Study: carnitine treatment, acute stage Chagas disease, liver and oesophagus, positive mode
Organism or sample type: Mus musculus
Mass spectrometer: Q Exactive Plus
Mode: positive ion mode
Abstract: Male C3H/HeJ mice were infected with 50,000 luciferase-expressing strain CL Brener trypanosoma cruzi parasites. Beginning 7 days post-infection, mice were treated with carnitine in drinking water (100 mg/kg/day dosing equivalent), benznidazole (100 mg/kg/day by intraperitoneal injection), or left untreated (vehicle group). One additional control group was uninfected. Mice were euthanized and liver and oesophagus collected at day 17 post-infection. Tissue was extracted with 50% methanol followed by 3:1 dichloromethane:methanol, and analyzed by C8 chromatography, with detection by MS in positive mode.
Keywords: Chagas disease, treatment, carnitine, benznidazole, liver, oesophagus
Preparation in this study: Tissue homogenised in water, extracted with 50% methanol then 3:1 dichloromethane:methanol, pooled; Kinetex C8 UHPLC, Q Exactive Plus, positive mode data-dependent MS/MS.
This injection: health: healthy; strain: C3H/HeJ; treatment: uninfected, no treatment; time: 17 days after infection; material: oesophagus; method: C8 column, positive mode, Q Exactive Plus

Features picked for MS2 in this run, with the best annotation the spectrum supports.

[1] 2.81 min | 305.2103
67.055 = 55 "C5H7+", 79.055 = 63 "C6H7+", 81.070 = 65 "C6H9+", 91.055 = 53 "C7H7+", 93.070 = 52 "C7H9+", 105.070 = 49 "C8H9+", 109.065 = 56 "C7H9O+", 135.080 = 63 "C9H11O+", 273.184 = 56 "C18H25O2+ loss of CH4O", 305.210 = 100 "C19H29O3+ precursor"
Annotation: The ion is C19H29O3+.

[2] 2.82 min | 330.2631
55.055 = 67 "C4H7+", 67.055 = 48 "C5H7+", 71.086 = 33 "C5H11+", 79.055 = 32 "C6H7+", 81.070 = 46 "C6H9+", 83.086 = 37 "C6H11+", 97.101 = 89 "C7H13+", 125.096 = 65 "C8H13O+", 189.112 = 100 "C9H17O4+", 277.215 = 62
Annotation: C18H36NO4+; most likely C18H32O4 as [M+NH4]+. No structure assigned.

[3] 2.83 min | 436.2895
55.055 = 77 "C4H7+", 67.055 = 100 "C5H7+", 69.070 = 35 "C5H9+", 79.055 = 44 "C6H7+", 81.070 = 55 "C6H9+", 91.055 = 31 "C7H7+", 93.070 = 40 "C7H9+", 95.086 = 40 "C7H11+", 97.101 = 32 "C7H13+", 109.101 = 51 "C8H13+"
Annotation: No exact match. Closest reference: a known compound, CC(O)C=CC1C(C)C(OC2OC(CO)C(O)C(O)C2O)C(O)CC1(C)C ([M+NH4]+ 408.2592), shifted by +28.0313 (+C2H4). (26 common, 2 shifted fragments) Ion C21H42NO8+, neutral C21H38O8. Treat the relationship as a lead only.

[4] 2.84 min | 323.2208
55.019 = 36 "C3H3O+", 55.055 = 32 "C4H7+", 67.055 = 42 "C5H7+", 79.055 = 41 "C6H7+", 81.070 = 100 "C6H9+", 93.070 = 38 "C7H9+", 95.086 = 47 "C7H11+", 109.065 = 50 "C7H9O+", 111.081 = 46 "C7H11O+", 323.222 = 25 "C19H31O4+ precursor"
Annotation: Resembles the [M+H-H2O]+ spectrum of FA 18:3;O2 (m/z 293.2111); the precursor differs by +CH2O. (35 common, 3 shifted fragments) That gives C19H31O4+. Treat the relationship as a lead only.

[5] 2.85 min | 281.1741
67.055 = 75 "C5H7+", 79.055 = 50 "C6H7+", 81.070 = 100 "C6H9+", 91.054 = 33 "C7H7+", 93.070 = 67 "C7H9+", 95.086 = 76 "C7H11+", 107.049 = 48 "C7H7O+", 107.086 = 32 "C8H11+", 177.127 = 52 "C12H17O+", 187.112 = 35 "C13H15O+ loss of C3H10O3"
Annotation: The ion is C16H25O4+.
Ranked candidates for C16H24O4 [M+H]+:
CC1CCCC=CC2CC(O)CC2C(O)C=CC(=O)O1 0.14
C#CCCCCCCCCC1C(=O)OC(C)(C)OC1=O (in silico) 0.03
none of these 0.83

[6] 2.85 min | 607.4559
55.055 = 63 "C4H7+", 67.055 = 93 "C5H7+", 79.055 = 53 "C6H7+", 81.070 = 91 "C6H9+", 91.055 = 44 "C7H7+", 93.070 = 67 "C7H9+", 95.086 = 54 "C7H11+", 97.101 = 40 "C7H13+", 107.086 = 43 "C8H11+", 277.216 = 100 "C18H29O2+"
Annotation: The ion is C36H63O7+. Another ion of the same compound would help confirm this.

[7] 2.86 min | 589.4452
55.055 = 80 "C4H7+", 67.055 = 80 "C5H7+", 71.086 = 52 "C5H11+", 79.055 = 59 "C6H7+", 81.070 = 88 "C6H9+", 93.070 = 62 "C7H9+", 95.086 = 52 "C7H11+", 97.101 = 59 "C7H13+", 107.086 = 49 "C8H11+", 277.216 = 100 "C18H29O2+"
Annotation: The ion is C36H61O6+.

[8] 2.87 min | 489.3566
55.055 = 42 "C4H7+", 67.055 = 66 "C5H7+", 69.070 = 40 "C5H9+", 79.055 = 40 "C6H7+", 81.070 = 82 "C6H9+", 93.070 = 45 "C7H9+", 95.086 = 47 "C7H11+", 105.070 = 38 "C8H9+", 471.346 = 49 "C30H47O4+ loss of H2O", 489.357 = 100 "C30H49O5+ precursor"
Annotation: Precursor ion composition C30H49O5+; no structure assigned.

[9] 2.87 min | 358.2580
67.055 = 83 "C5H7+", 79.055 = 75 "C6H7+", 81.070 = 100 "C6H9+", 91.055 = 60 "C7H7+", 93.070 = 67 "C7H9+", 95.049 = 43 "C6H7O+", 95.086 = 41 "C7H11+", 105.070 = 43 "C8H9+", 107.086 = 42 "C8H11+", 131.085 = 43 "C10H11+"
Annotation: C19H36NO5+; most likely C19H32O5 as [M+NH4]+. No structure assigned.

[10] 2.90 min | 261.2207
67.055 = 36 "C5H7+", 79.055 = 54 "C6H7+", 81.070 = 41 "C6H9+", 91.055 = 25 "C7H7+", 93.070 = 72 "C7H9+", 95.086 = 32 "C7H11+", 107.086 = 44 "C8H11+", 121.101 = 33, 135.117 = 26 "C10H15+", 261.221 = 100 "C18H29O+ precursor"
Annotation: The ion is C18H29O+.

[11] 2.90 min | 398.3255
55.055 = 6 "C4H7+", 57.034 = 5 "C3H5O+", 60.081 = 10 "C3H10N+", 67.055 = 8 "C5H7+", 79.055 = 6 "C6H7+", 81.070 = 9 "C6H9+", 85.029 = 100 "C4H5O2+", 91.055 = 5 "C7H7+", 95.086 = 5 "C7H11+", 398.326 = 49 "C23H44NO4+ precursor"
Annotation: The ion is C23H44NO4+. Class: Fatty Acyls.

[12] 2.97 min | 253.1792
55.055 = 46 "C4H7+", 67.055 = 86 "C5H7+", 69.070 = 41 "C5H9+", 79.055 = 45 "C6H7+", 81.070 = 100 "C6H9+", 93.070 = 52 "C7H9+", 95.086 = 97 "C7H11+", 107.086 = 33 "C8H11+", 109.101 = 44 "C8H13+", 221.153 = 37
Annotation: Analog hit: FA 18:3;O | [M+H]+ | delta -42.0470 | -C3H6. 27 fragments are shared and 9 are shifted. So [M+H]+ of C15H24O3. Likely change: C3H6 fewer (shorter chain). Treat the relationship as a lead only.

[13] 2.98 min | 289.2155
67.055 = 27 "C5H7+", 81.070 = 30 "C6H9+", 91.055 = 47 "C7H7+", 93.070 = 30 "C7H9+", 105.070 = 65 "C8H9+", 119.086 = 54 "C9H11+", 133.101 = 36 "C10H13+", 145.101 = 26 "C11H13+", 147.117 = 34 "C11H15+", 289.215 = 100 "C19H29O2+ precursor"
Annotation: Level 4: C19H28O2 | [M+H]+.

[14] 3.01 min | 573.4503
55.055 = 52 "C4H7+", 67.055 = 84 "C5H7+", 69.070 = 50 "C5H9+", 79.055 = 68 "C6H7+", 81.070 = 100 "C6H9+", 93.070 = 71 "C7H9+", 95.086 = 69 "C7H11+", 105.070 = 52 "C8H9+", 184.073 = 54 "C9H12O4+•", 211.096 = 53 "C11H15O4+"
Annotation: Precursor ion composition C36H61O5+; no structure assigned.

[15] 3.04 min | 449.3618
55.055 = 65 "C4H7+", 67.055 = 91 "C5H7+", 69.070 = 78 "C5H9+", 71.086 = 59 "C5H11+", 79.055 = 54 "C6H7+", 81.070 = 100 "C6H9+", 93.070 = 69 "C7H9+", 95.086 = 76 "C7H11+", 107.086 = 48 "C8H11+", 431.352 = 49 "C28H47O3+ loss of H2O"
Annotation: Tentative composition C28H49O4+.

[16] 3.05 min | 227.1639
55.055 = 32 "C4H7+", 67.055 = 85 "C5H7+", 79.055 = 43 "C6H7+", 81.034 = 50 "C5H5O+", 81.070 = 100 "C6H9+", 83.086 = 37 "C6H11+", 93.070 = 66 "C7H9+", 95.086 = 37 "C7H11+", 149.132 = 53 "C11H17+ loss of C2H6O3", 193.122 = 33
Annotation: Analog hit: FA 18:3;O | [M+H]+ | delta -68.0626 | -C5H8. 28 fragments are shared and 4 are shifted. That gives C13H22O3 ([M+H]+). The formula is firmer than the structure.

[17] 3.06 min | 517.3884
55.055 = 32 "C4H7+", 67.055 = 71 "C5H7+", 69.070 = 32 "C5H9+", 79.055 = 38 "C6H7+", 81.070 = 100 "C6H9+", 91.055 = 31 "C7H7+", 93.070 = 40 "C7H9+", 95.086 = 54 "C7H11+", 485.362 = 29 "C31H49O4+ loss of CH4O", 517.388 = 70 "C32H53O5+ precursor"
Annotation: The ion is C32H53O5+.

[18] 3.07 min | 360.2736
55.055 = 60 "C4H7+", 67.055 = 100 "C5H7+", 69.071 = 41 "C5H9+", 71.013 = 52 "C3H3O2+", 79.055 = 62 "C6H7+", 81.070 = 75 "C6H9+", 91.055 = 53 "C7H7+", 93.070 = 53 "C7H9+", 95.086 = 58 "C7H11+", 109.101 = 39 "C8H13+"
Annotation: The ion is C19H38NO5+.

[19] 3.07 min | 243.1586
55.055 = 32 "C4H7+", 67.055 = 35 "C5H7+", 81.034 = 71 "C5H5O+", 81.070 = 43 "C6H9+", 83.086 = 31 "C6H11+", 91.055 = 32 "C7H7+", 93.070 = 24 "C7H9+", 105.070 = 25 "C8H9+", 193.122 = 92 "C12H17O2+ loss of CH6O2", 211.133 = 100 "C12H19O3+ loss of CH4O"
Annotation: C13H23O4+; most likely C13H22O4 as [M+H]+. No structure assigned.

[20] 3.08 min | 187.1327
55.055 = 26 "C4H7+", 67.055 = 99 "C5H7+", 81.070 = 19 "C6H9+", 83.086 = 15 "C6H11+", 91.055 = 16 "C7H7+ loss of C3H12O3", 95.086 = 14 "C7H11+ loss of C3H8O3", 109.101 = 100 "C8H13+ loss of C2H6O3", 126.055 = 18, 155.107 = 14 "C9H15O2+ loss of CH4O", 173.117 = 23 "C9H17O3+ loss of CH2"
Annotation: C10H19O3+; most likely C10H18O3 as [M+H]+. No structure assigned.
Ranked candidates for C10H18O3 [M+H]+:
Methyl 9-oxononanoate, COC(=O)CCCCCCCC=O 0.17
none of these 0.83

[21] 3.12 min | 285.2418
55.055 = 20 "C4H7+", 57.034 = 27 "C3H5O+", 57.071 = 52 "C4H9+", 67.055 = 28 "C5H7+", 69.070 = 24 "C5H9+", 71.086 = 36 "C5H11+", 81.070 = 36 "C6H9+", 85.102 = 19 "C6H13+", 95.086 = 38 "C7H11+", 285.243 = 100 "C17H33O3+ precursor"
Annotation: The ion is C17H33O3+.

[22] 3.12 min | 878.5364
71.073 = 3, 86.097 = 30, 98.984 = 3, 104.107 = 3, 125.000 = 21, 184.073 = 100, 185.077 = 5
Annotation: Unassigned.

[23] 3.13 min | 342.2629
55.019 = 75 "C3H3O+", 55.055 = 61 "C4H7+", 57.071 = 42 "C4H9+", 67.055 = 61 "C5H7+", 69.070 = 37 "C5H9+", 81.070 = 63 "C6H9+", 95.086 = 52 "C7H11+", 125.096 = 100 "C8H13O+", 275.200 = 49, 307.226 = 40 "C19H31O3+ loss of H2O + NH3"
Annotation: C19H36NO4+; most likely C19H32O4 as [M+NH4]+. No structure assigned.
Ranked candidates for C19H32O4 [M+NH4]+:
methyl 9-oxo-11-(3-pentyloxiran-2-ylidene)undecanoate, CCCCCC1OC1=CCC(=O)CCCCCCCC(=O)OC 0.06
none of these 0.94

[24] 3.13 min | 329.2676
67.055 = 72 "C5H7+", 69.070 = 90 "C5H9+", 81.070 = 100 "C6H9+", 83.086 = 63 "C6H11+", 95.086 = 73 "C7H11+", 121.101 = 88, 135.117 = 62 "C10H15+", 219.210 = 84 "C16H27+", 237.221 = 84 "C16H29O+ loss of C3H8O3", 311.257 = 66 "C19H35O3+ loss of H2O"
Annotation: Lipid MG 16:1 (C19H36O4, [M+H]+); chains and positions are not fixed.

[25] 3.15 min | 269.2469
55.055 = 64 "C4H7+", 67.055 = 58 "C5H7+", 69.070 = 100 "C5H9+", 81.070 = 81 "C6H9+", 83.086 = 73 "C6H11+", 93.070 = 63 "C7H9+", 95.086 = 58 "C7H11+", 97.101 = 49 "C7H13+", 219.210 = 66 "C16H27+ loss of CH6O2", 237.221 = 56 "C16H29O+ loss of CH4O"
Annotation: The ion is C17H33O2+.
Ranked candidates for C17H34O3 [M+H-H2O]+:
methyl 7-hydroxyhexadecanoate, CCCCCCCCCC(O)CCCCCC(=O)OC 0.07
methyl 10-hydroxyhexadecanoate, CCCCCCC(O)CCCCCCCCC(=O)OC 0.07
methyl 8-hydroxyhexadecanoate, CCCCCCCCC(O)CCCCCCC(=O)OC 0.06
methyl 6-hydroxyhexadecanoate, CCCCCCCCCCC(O)CCCCC(=O)OC 0.05
methyl 9-hydroxyhexadecanoate, CCCCCCCC(O)CCCCCCCC(=O)OC 0.03
none of these 0.72

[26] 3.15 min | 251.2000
55.019 = 60 "C3H3O+", 55.055 = 50 "C4H7+", 67.055 = 78 "C5H7+", 81.070 = 100 "C6H9+", 93.070 = 57 "C7H9+", 95.086 = 88 "C7H11+", 109.101 = 48 "C8H13+", 121.101 = 47, 125.096 = 53 "C8H13O+", 251.200 = 76 "C16H27O2+ precursor"
Annotation: The ion is C16H27O2+.

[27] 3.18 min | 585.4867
55.055 = 32 "C4H7+", 67.055 = 61 "C5H7+", 69.070 = 30 "C5H9+", 81.070 = 75 "C6H9+", 93.070 = 34 "C7H9+", 95.086 = 43 "C7H11+", 105.070 = 37 "C8H9+", 119.085 = 47 "C9H11+", 131.085 = 36 "C10H11+", 585.487 = 100 "C38H65O4+ precursor"
Annotation: The ion is C38H65O4+.

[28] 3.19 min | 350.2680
55.055 = 23 "C4H7+", 67.055 = 41 "C5H7+", 79.055 = 29 "C6H7+", 81.070 = 44 "C6H9+", 93.070 = 42 "C7H9+", 95.086 = 28 "C7H11+", 107.086 = 26 "C8H11+", 291.231 = 31, 308.258 = 62 "C19H34NO2+ loss of C2H2O", 350.269 = 100 "C21H36NO3+ precursor"
Annotation: The ion is C21H36NO3+.

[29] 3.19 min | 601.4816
55.055 = 49 "C4H7+", 67.055 = 81 "C5H7+", 69.070 = 45 "C5H9+", 71.086 = 41 "C5H11+", 79.055 = 51 "C6H7+", 81.070 = 100 "C6H9+", 93.070 = 54 "C7H9+", 95.086 = 71 "C7H11+", 105.070 = 48 "C8H9+", 119.086 = 42 "C9H11+"
Annotation: Formula only (level 4): ion C38H65O5+; adduct uncertain.

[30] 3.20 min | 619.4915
55.055 = 72 "C4H7+", 67.055 = 97 "C5H7+", 69.070 = 53 "C5H9+", 71.086 = 50 "C5H11+", 79.055 = 55 "C6H7+", 81.070 = 100 "C6H9+", 93.070 = 66 "C7H9+", 95.086 = 69 "C7H11+", 107.086 = 52 "C8H11+", 184.073 = 63 "C9H12O4+•"
Annotation: Formula only (level 4): C38H66O6, [M+H]+.

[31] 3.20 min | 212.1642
56.050 = 92 "C3H6N+", 67.055 = 30 "C5H7+", 79.055 = 18 "C6H7+", 81.070 = 30 "C6H9+", 91.055 = 15 "C7H7+", 93.070 = 26 "C7H9+", 95.086 = 21 "C7H11+", 135.117 = 19 "C10H15+ loss of C2H7NO2", 180.138 = 32 "C11H18NO+ loss of CH4O", 212.164 = 100 "C12H22NO2+ precursor"
Annotation: The ion is C12H22NO2+.

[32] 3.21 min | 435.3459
55.055 = 22 "C4H7+", 67.055 = 94 "C5H7+", 69.070 = 31 "C5H9+", 71.086 = 79 "C5H11+", 79.055 = 25 "C6H7+", 81.070 = 86 "C6H9+", 93.070 = 26 "C7H9+", 95.086 = 60 "C7H11+", 99.081 = 49 "C6H11O+", 435.348 = 100 "C27H47O4+ precursor"
Annotation: The ion is C27H47O4+.

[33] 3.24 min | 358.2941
55.055 = 68 "C4H7+", 67.055 = 85 "C5H7+", 69.070 = 100 "C5H9+", 81.070 = 95 "C6H9+", 83.086 = 69 "C6H11+", 93.070 = 56 "C7H9+", 95.086 = 92 "C7H11+", 121.101 = 70, 135.117 = 55 "C10H15+", 265.252 = 68 "C18H33O+ loss of C2H7NO3"
Annotation: Tentative composition C20H40NO4+.

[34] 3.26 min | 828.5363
60.081 = 7 "C3H10N+", 71.073 = 4, 86.097 = 35 "C5H12N+", 98.984 = 4, 104.107 = 4, 125.000 = 23, 184.073 = 100, 185.077 = 4
Annotation: The ion is C42H80NNaO11P+. Another ion of the same compound would help confirm this.

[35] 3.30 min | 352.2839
67.055 = 79 "C5H7+", 69.070 = 26 "C5H9+", 79.055 = 32 "C6H7+", 81.070 = 86 "C6H9+", 93.070 = 43 "C7H9+", 95.086 = 57 "C7H11+", 107.086 = 24 "C8H11+", 109.101 = 30 "C8H13+", 261.221 = 28 "C18H29O+ loss of C3H9NO2", 352.284 = 100 "C21H38NO3+ precursor"
Annotation: The ion is C21H38NO3+.

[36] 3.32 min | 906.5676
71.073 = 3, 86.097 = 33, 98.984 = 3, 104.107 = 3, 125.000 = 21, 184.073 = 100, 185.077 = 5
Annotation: Not annotated.

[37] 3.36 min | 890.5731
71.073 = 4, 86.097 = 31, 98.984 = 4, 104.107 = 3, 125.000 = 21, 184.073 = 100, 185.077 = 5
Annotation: Unassigned.

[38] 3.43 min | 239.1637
55.055 = 50 "C4H7+", 57.071 = 89 "C4H9+", 67.055 = 100 "C5H7+", 71.086 = 49 "C5H11+", 79.055 = 77 "C6H7+", 81.070 = 94 "C6H9+", 91.055 = 54 "C7H7+", 93.070 = 99 "C7H9+", 95.086 = 91 "C7H11+", 147.117 = 51 "C11H15+ loss of C3H8O3"
Annotation: C14H23O3+; most likely C14H22O3 as [M+H]+. No structure assigned.
